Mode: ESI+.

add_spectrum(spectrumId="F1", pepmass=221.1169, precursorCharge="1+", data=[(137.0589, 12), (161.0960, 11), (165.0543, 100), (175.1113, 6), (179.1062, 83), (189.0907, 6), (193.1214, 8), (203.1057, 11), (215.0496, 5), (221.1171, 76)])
Composition C13H17O3+; not identified further. Confidence 1.00. RT = 1118 s.
Peak formulas, by exact mass: 137.0589 C8H9O2+ loss of C5H8O; 161.0960 C11H13O+ loss of C2H4O2; 165.0543 C9H9O3+ loss of C4H8; 175.1113 C12H15O+ loss of CH2O2; 179.1062 C11H15O2+ loss of C2H2O; 189.0907 C12H13O2+ loss of CH4O; 193.1214 C12H17O2+ loss of CO; 203.1057 C13H15O2+ loss of H2O; 221.1171 C13H17O3+ precursor

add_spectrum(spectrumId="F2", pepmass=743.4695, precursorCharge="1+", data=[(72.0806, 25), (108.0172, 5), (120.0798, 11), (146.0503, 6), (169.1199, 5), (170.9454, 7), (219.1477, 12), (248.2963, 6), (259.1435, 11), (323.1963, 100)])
No confident match or formula. RT = 1076 s

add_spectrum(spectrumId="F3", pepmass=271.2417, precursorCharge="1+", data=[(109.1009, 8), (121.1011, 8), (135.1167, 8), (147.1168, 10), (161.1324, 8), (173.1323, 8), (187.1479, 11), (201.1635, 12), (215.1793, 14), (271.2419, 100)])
Composition C20H31+; not identified further. Confidence 1.00. RT = 1063 s.
Peak formulas, by exact mass: 109.1009 C8H13+ loss of C12H18; 121.1011 C9H13+ loss of C11H18; 135.1167 C10H15+ loss of C10H16; 147.1168 C11H15+ loss of C9H16; 161.1324 C12H17+ loss of C8H14; 173.1323 C13H17+ loss of C7H14; 187.1479 C14H19+ loss of C6H12; 201.1635 C15H21+ loss of C5H10; 215.1793 C16H23+ loss of C4H8; 271.2419 C20H31+ precursor

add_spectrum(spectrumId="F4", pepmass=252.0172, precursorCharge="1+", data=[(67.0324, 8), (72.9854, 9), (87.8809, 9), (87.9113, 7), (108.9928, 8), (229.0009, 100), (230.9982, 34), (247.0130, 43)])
Unassigned. RT = 1044 s

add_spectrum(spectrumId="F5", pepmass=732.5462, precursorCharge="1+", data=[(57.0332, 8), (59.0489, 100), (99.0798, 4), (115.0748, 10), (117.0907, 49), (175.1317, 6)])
[M+NH4]+ of C36H74O13: PPG (12), CC(O)COC(C)COC(C)COC(C)COC(C)COC(C)COC(C)COC(C)COC(C)COC(C)COC(C)COC(C)CO. Class: Organooxygen compounds. Confidence 0.92. RT = 1059 s.
Peak formulas, by exact mass: 57.0332 C3H5O+; 59.0489 C3H7O+; 99.0798 C6H11O+; 115.0748 C6H11O2+; 117.0907 C6H13O2+; 175.1317 C9H19O3+
Structure candidates for C36H74O13 [M+NH4]+, most likely first: PPG (12), CC(O)COC(C)COC(C)COC(C)COC(C)COC(C)COC(C)COC(C)COC(C)COC(C)COC(C)COC(C)CO (0.92); other (0.08)

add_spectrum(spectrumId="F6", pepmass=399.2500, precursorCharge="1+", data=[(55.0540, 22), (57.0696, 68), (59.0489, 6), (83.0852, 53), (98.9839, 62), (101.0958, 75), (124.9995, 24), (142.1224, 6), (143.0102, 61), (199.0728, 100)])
Neutral formula C18H39O7P ([M+H]+); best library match Tri(butoxyethyl)phosphate, SMILES O(CCCC)CCOP(=O)(OCCOCCCC)OCCOCCCC. Compound class: Organic acids and derivatives > Organic phosphoric acids and derivatives. RT = 1132 s.
Peak formulas, by exact mass: 55.0540 C4H7+; 57.0696 C4H9+; 59.0489 C3H7O+; 83.0852 C6H11+; 98.9839 H4O4P+; 101.0958 C6H13O+; 124.9995 C2H6O4P+; 143.0102 C2H8O5P+; 199.0728 C6H16O5P+

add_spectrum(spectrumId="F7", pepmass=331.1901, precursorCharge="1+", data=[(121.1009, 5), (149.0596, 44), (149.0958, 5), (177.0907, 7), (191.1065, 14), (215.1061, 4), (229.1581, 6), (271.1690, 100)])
Composition C20H27O4+; not identified further. Confidence 1.00. RT = 1119 s.
Peak formulas, by exact mass: 121.1009 C9H13+; 149.0596 C9H9O2+ loss of C11H18O2; 149.0958 C10H13O+ loss of C10H14O3; 177.0907 C11H13O2+ loss of C9H14O2; 191.1065 C12H15O2+ loss of C8H12O2; 215.1061 C14H15O2+ loss of C6H12O2; 229.1581 C16H21O+ loss of C4H6O3; 271.1690 C18H23O2+ loss of C2H4O2

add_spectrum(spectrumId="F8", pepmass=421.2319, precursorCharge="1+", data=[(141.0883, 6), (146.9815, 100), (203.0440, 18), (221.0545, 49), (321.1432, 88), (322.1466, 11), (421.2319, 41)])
Likely formula C18H39O7P ([M+Na]+, ion C18H39NaO7P+). Class: Organic phosphoric acids and derivatives. Confidence 1.00. RT = 1132 s.
Peak formulas, by exact mass: 141.0883 C6H14NaO2+; 146.9815 C2H5NaO4P+; 203.0440 C6H13NaO4P+; 221.0545 C6H15NaO5P+; 321.1432 C12H27NaO6P+ loss of C6H12O; 421.2319 C18H39NaO7P+ precursor
Structure candidates for C18H39O7P [M+Na]+, most likely first: Tri(butoxyethyl)phosphate, CCCCOCCOP(=O)(OCCOCCCC)OCCOCCCC (0.17); other (0.83)

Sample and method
Source given for the study: environmental samples
MS platform: Q Exactive
Study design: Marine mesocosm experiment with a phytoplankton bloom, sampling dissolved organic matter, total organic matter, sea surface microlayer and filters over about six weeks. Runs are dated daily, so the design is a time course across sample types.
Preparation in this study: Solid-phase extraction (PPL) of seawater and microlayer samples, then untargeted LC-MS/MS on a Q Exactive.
Extract: solid-phase extraction (PPL)
Material: sea surface microlayer
Setting: seaspray mesocosm
Study: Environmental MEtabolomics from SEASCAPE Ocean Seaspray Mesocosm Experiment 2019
